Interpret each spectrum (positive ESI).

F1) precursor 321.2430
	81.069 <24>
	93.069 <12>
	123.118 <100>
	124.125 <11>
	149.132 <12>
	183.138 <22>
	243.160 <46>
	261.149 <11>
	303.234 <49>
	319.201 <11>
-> The ion is C20H33O3+. (p = 0.91). RT 306 s.
Fragment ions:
  81.069 C6H9+
  123.118 C9H15+
  183.138 C11H19O2+

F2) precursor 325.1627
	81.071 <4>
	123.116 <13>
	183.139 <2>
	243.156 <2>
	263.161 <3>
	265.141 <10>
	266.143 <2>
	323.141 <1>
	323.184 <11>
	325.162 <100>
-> C15H26NaO6+; most likely C15H26O6 as [M+Na]+. No structure assigned. (p = 0.97). RT 307 s.
Structure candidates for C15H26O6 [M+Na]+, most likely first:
  2,2-bis(acetyloxymethyl)heptyl acetate, CCCCCC(COC(C)=O)(COC(C)=O)COC(C)=O 0.08
  (3,6-diacetyloxy-2,4-dimethylheptyl) acetate, CC(=O)OCC(C)C(OC(C)=O)C(C)CC(C)OC(C)=O 0.08
  other 0.84
Fragment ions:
  123.116 C9H15+
  183.139 C11H19O2+
  243.156 C11H24NaO4+ (C4H2O2 lost)
  263.161 C14H24NaO3+ (CH2O3 lost)
  265.141 C13H22NaO4+ (C2H4O2 lost)
  325.162 C15H26NaO6+ precursor

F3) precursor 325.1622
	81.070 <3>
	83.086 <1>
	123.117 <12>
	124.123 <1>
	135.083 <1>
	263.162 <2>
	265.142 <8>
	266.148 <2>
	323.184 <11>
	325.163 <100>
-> C15H26NaO6+; most likely C15H26O6 as [M+Na]+. No structure assigned. (p = 0.94). RT 309 s.
Structure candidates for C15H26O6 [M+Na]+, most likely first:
  2,2-bis(acetyloxymethyl)heptyl acetate, CCCCCC(COC(C)=O)(COC(C)=O)COC(C)=O 0.08
  (3,6-diacetyloxy-2,4-dimethylheptyl) acetate, CC(=O)OCC(C)C(OC(C)=O)C(C)CC(C)OC(C)=O 0.08
  other 0.84
Fragment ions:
  81.070 C6H9+
  83.086 C6H11+
  123.117 C9H15+
  263.162 C14H24NaO3+ (CH2O3 lost)
  265.142 C13H22NaO4+ (C2H4O2 lost)
  325.163 C15H26NaO6+ precursor

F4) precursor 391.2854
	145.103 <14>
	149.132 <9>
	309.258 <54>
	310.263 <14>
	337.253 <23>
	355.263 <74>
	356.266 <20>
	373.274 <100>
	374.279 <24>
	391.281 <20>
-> Level 3: C24H38O4 | [M+H]+ | 12-Ketolithocholic acid or isomer | CC(CCC(=O)O)C1CCC2C3CCC4CC(O)CCC4(C)C3CC(=O)C12C. RT 313 s.
Fragment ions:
  149.132 C11H17+
  309.258 C23H33+ (CH6O4 lost)
  337.253 C24H33O+ (3 H2O lost)
  355.263 C24H35O2+ (2 H2O lost)
  373.274 C24H37O3+ (H2O lost)
  391.281 C24H39O4+ precursor

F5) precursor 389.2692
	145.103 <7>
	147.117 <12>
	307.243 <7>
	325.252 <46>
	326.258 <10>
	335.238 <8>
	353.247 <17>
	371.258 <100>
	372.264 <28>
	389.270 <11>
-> The ion is C24H37O4+. (p = 1.00). RT 314 s.
Fragment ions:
  147.117 C11H15+
  307.243 C23H31+ (CH6O4 lost)
  325.252 C23H33O+ (CH2O2 + H2O lost)
  335.238 C24H31O+ (3 H2O lost)
  353.247 C24H33O2+ (2 H2O lost)
  371.258 C24H35O3+ (H2O lost)
  389.270 C24H37O4+ precursor

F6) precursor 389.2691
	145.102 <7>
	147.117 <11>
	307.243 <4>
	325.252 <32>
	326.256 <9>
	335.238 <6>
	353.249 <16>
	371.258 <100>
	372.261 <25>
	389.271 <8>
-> The ion is C24H37O4+. (p = 1.00). RT 315 s.
Fragment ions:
  145.102 C11H13+
  147.117 C11H15+
  307.243 C23H31+ (CH6O4 lost)
  325.252 C23H33O+ (CH2O2 + H2O lost)
  335.238 C24H31O+ (3 H2O lost)
  353.249 C24H33O2+ (2 H2O lost)
  371.258 C24H35O3+ (H2O lost)
  389.271 C24H37O4+ precursor

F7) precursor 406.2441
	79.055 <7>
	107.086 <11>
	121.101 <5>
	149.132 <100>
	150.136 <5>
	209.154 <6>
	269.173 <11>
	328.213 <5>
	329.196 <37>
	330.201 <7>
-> C19H36NO8+; most likely C19H32O8 as [M+NH4]+. No structure assigned. (p = 0.97). RT 320 s.
Fragment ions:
  79.055 C6H7+
  107.086 C8H11+
  121.101 C9H13+
  149.132 C11H17+
  209.154 C13H21O2+
  328.213 C17H30NO5+ (C2H6O3 lost)
  329.196 C17H29O6+ (C2H7NO2 lost)

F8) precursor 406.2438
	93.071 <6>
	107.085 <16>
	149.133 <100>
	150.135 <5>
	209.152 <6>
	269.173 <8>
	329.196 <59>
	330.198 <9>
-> C19H36NO8+; most likely C19H32O8 as [M+NH4]+. No structure assigned. Likely class: Carboxylic acids and derivatives. (p = 0.98). RT 322 s.
Fragment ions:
  107.085 C8H11+
  149.133 C11H17+
  329.196 C17H29O6+ (C2H7NO2 lost)

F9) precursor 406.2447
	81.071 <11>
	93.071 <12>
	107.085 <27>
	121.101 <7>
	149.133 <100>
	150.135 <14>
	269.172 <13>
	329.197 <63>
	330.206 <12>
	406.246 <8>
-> C19H36NO8+; most likely C19H32O8 as [M+NH4]+. No structure assigned. (p = 0.95). RT 323 s.
Fragment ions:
  93.071 C7H9+
  107.085 C8H11+
  121.101 C9H13+
  149.133 C11H17+
  329.197 C17H29O6+ (C2H7NO2 lost)
  406.246 C19H36NO8+ precursor

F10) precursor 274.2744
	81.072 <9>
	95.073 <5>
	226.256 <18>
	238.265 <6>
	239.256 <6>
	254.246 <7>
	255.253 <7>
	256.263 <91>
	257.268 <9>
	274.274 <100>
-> The ion is C16H36NO2+. (p = 0.92). RT 326 s.
Fragment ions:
  256.263 C16H34NO+ (H2O lost)
  274.274 C16H36NO2+ precursor

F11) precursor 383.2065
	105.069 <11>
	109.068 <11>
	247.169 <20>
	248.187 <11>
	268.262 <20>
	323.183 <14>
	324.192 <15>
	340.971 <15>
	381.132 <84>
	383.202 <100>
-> No confident match or formula. RT 332 s.

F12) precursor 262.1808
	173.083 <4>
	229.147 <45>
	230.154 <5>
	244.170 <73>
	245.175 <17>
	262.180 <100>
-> C16H24NO2+; most likely C16H23NO2 as [M+H]+. No structure assigned. (p = 0.94). RT 342 s.
Fragment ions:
  229.147 C15H19NO+•
  230.154 C15H20NO+ (CH4O lost)
  244.170 C16H22NO+ (H2O lost)
  262.180 C16H24NO2+ precursor

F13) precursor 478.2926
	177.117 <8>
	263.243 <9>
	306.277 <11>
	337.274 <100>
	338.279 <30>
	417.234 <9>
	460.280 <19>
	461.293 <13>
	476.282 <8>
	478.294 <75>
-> Level 3: LPE 18:2 | C23H44NO7P | [M+H]+. RT 344 s.
Fragment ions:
  337.274 C21H37O3+
  478.294 C23H45NO7P+ precursor

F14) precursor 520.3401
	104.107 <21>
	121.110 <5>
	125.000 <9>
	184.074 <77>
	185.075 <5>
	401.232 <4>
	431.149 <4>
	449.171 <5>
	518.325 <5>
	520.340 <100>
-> Fragments are those of a lysophosphatidylcholine. Mass fits LPC 18:2, C26H50NO7P, as [M+H]+. The chain is known only by its carbons and double bonds. RT 346 s.
Fragment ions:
  104.107 C5H14NO+
  125.000 C2H6O4P+
  184.074 C5H15NO4P+
  520.340 C26H51NO7P+ precursor

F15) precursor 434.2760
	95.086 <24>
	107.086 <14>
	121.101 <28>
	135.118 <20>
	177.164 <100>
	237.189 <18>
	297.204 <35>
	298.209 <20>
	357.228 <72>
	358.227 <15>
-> C21H40NO8+; most likely C21H36O8 as [M+NH4]+. No structure assigned. (p = 0.96). RT 348 s.
Structure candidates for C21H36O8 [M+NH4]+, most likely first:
  [7-acetyloxy-4,4-bis(3-acetyloxypropyl)heptyl] acetate, CC(=O)OCCCC(CCCOC(C)=O)(CCCOC(C)=O)CCCOC(C)=O 0.07
  [(2S,3S,4R)-2,3,4-triacetyloxytridecyl] acetate, CCCCCCCCCC(OC(C)=O)C(OC(C)=O)C(COC(C)=O)OC(C)=O 0.05
  other 0.88
Fragment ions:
  95.086 C7H11+
  107.086 C8H11+
  121.101 C9H13+
  135.118 C10H15+
  177.164 C13H21+
  357.228 C19H33O6+ (C2H7NO2 lost)

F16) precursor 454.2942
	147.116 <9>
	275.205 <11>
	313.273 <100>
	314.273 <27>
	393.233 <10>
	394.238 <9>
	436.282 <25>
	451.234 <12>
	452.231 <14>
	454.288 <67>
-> Lipid: LPE 16:0 (C21H44NO7P, [M+H]+). RT 354 s.
Fragment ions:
  147.116 C11H15+
  436.282 C21H43NO6P+ (H2O lost)
  454.288 C21H45NO7P+ precursor

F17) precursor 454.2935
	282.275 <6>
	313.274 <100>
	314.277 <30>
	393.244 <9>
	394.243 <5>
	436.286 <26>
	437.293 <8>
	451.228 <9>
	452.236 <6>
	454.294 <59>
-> Lipid: LPE 16:0 (C21H44NO7P, [M+H]+). RT 354 s.
Fragment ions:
  313.274 C19H37O3+
  454.294 C21H45NO7P+ precursor

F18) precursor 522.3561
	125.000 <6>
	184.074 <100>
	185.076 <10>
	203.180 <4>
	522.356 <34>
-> The ion is C26H53NO7P+. (p = 1.00). RT 361 s.
Fragment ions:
  125.000 C2H6O4P+
  184.074 C5H15NO4P+
  203.180 C15H23+
  522.356 C26H53NO7P+ precursor

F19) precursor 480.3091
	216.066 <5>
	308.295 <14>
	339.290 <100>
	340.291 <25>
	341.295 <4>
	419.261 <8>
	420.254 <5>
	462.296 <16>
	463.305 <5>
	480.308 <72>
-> [M+H]+ of LPE 18:1, C23H46NO7P (rule-based lipid annotation). RT 363 s.
Fragment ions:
  308.295 C20H38NO+
  339.290 C21H39O3+
  480.308 C23H47NO7P+ precursor

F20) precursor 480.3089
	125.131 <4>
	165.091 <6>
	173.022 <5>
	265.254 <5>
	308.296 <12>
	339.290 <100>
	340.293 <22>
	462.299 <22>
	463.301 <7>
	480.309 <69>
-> Level 3: LPE 18:1 | C23H46NO7P | [M+H]+. The chain is known only by its carbons and double bonds. RT 364 s.
Fragment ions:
  165.091 C10H13O2+
  265.254 C18H33O+
  308.296 C20H38NO+
  339.290 C21H39O3+
  462.299 C23H45NO6P+ (H2O lost)
  480.309 C23H47NO7P+ precursor

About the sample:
Organism or sample type: Homo sapiens
MS platform: maXis
Study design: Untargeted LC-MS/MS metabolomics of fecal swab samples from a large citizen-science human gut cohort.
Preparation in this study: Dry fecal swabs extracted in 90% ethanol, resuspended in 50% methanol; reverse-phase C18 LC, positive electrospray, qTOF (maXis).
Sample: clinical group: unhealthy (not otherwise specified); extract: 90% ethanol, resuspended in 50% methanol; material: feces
Study: AmericanGut3K dataset
Keywords: Fecal
